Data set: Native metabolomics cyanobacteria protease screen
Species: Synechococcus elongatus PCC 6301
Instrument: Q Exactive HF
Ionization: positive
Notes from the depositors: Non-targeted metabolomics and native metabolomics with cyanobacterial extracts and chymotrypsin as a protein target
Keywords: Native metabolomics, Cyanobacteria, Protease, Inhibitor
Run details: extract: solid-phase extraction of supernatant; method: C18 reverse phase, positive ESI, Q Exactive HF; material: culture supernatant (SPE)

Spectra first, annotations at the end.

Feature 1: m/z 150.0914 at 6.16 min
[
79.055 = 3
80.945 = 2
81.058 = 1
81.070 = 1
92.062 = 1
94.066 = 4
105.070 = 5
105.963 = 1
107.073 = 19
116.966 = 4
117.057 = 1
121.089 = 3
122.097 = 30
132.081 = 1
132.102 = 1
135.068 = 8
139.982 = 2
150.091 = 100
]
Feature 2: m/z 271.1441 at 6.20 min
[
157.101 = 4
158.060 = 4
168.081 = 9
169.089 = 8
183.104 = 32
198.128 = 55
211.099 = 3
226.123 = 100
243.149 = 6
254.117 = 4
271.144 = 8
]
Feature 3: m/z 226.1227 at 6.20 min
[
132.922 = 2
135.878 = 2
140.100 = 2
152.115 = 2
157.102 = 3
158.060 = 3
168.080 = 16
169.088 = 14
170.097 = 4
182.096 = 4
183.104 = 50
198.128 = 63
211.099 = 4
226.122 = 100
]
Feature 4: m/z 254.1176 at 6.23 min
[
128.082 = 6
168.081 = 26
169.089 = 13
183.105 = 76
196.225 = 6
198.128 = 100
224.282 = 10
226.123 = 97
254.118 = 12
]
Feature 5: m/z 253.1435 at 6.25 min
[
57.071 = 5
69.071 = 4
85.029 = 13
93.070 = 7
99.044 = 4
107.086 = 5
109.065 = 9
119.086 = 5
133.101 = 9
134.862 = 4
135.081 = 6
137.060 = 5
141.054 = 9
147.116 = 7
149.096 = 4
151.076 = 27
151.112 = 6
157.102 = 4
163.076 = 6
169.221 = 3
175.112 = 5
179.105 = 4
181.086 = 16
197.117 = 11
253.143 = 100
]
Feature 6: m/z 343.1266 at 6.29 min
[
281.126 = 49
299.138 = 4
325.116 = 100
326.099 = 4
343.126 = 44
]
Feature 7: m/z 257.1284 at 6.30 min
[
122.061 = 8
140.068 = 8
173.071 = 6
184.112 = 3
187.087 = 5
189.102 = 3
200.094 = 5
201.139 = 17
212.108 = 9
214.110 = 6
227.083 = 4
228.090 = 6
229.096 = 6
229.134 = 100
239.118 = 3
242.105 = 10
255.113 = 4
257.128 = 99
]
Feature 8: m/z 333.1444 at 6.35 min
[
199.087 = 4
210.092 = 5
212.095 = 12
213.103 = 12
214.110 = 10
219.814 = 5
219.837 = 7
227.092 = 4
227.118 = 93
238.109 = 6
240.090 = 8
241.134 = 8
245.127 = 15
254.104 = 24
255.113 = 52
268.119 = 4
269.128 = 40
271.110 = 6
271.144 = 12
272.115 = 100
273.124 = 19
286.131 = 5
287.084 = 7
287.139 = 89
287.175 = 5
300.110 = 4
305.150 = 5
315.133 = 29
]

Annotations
1 (150.0914): Level 3: C9H11NO | [M+H]+ | 4-(Dimethylamino)benzaldehyde or isomer | CN(C)c1ccc(C=O)cc1 The spectrum does not separate it from N-(2,4-Dimethylphenyl)formamide (Cc1ccc(NC=O)c(C)c1).
2 (271.1441): Peaks explained: 243.149 C15H19N2O+, 226.123 C15H16NO+, 198.128 C14H16N+, 168.081 C12H10N+. Ion C16H19N2O2+, likely [M+H]+ of C16H18N2O2; structure open. Estimated probability 0.90.
Possible structures for C16H18N2O2 [M+H]+ (probability): CC1=CC(C)(C)N2C(=O)C(NC=O)c3cc(C)cc1c32 (0.07); CC(=CCc1ccc2c(c1)NC(=O)C2=C(C)C)C(N)=O (0.07); CC1=CC(C)(C)N2C(=O)C(NC=O)c3c(C)ccc1c32 (0.07); something else (0.79)
3 (226.1227): The ion is C15H16NO+.
4 (254.1176): The ion is C16H16NO2+.
Possible structures for C16H15NO2 [M+H]+ (probability): 6-methoxy-1,4-dimethyl-9H-carbazole-3-carbaldehyde, COc1ccc2[nH]c3c(C)cc(C=O)c(C)c3c2c1 (0.26); something else (0.74)
5 (253.1435): The ion is C14H21O4+.
6 (343.1266): The ion is C16H20N2NaO5+. Another ion of the same compound would help confirm this.
7 (257.1284): The ion is C15H17N2O2+.
8 (333.1444): Fragment formulas: 287.139 C16H19N2O3+, 227.118 C14H15N2O+. Ion C17H21N2O5+, likely [M+H]+ of C17H20N2O5; structure open. Estimated probability 0.96.
